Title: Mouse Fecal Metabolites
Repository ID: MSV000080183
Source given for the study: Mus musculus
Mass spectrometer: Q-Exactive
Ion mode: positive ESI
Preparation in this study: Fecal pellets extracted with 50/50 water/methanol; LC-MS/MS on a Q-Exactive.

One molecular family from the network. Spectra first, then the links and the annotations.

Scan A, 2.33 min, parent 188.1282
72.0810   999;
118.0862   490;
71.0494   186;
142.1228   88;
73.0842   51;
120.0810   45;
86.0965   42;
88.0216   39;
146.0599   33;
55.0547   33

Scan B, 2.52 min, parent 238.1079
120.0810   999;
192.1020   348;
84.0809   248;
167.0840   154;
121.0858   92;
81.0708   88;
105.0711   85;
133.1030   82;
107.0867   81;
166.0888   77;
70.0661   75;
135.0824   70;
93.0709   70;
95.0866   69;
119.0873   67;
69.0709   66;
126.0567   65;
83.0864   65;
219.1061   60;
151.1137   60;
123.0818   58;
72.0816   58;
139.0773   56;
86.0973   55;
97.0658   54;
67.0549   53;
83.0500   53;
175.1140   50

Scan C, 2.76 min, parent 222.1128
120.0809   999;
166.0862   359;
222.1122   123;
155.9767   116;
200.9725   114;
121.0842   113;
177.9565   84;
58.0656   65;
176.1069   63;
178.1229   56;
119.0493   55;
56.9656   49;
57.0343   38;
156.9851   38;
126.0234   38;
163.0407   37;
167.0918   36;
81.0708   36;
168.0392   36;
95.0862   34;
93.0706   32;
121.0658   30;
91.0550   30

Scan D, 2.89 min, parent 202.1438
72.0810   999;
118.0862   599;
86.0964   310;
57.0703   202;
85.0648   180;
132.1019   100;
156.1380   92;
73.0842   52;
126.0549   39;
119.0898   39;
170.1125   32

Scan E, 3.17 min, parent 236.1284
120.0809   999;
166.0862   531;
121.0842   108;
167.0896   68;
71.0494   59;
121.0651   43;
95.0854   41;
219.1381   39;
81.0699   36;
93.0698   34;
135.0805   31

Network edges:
E = A +C4 (48.0003)
E = C +CH2 (14.0156)
B = E +O -CH2 (1.9795)
D = A +CH2 (14.0157)

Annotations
E: Level 2: Phe-C4:0 | C13H17NO3 | [M+H]+ | OC(=O)C(Cc1ccccc1)NC(=O)CCC
A: C9H18NO3+; most likely C9H17NO3 as [M+H]+. No structure assigned. Class: Carboxylic acids and derivatives.
C: [M+H]+ of C12H15NO3; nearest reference CCC(=O)NC(Cc1ccccc1)C(=O)O, or a close isomer.
B: C12H16NO4+; most likely C12H15NO4 as [M+H]+. No structure assigned. Class: Carboxylic acids and derivatives.
D: C10H20NO3+; most likely C10H19NO3 as [M+H]+. No structure assigned. Class: Carboxylic acids and derivatives.
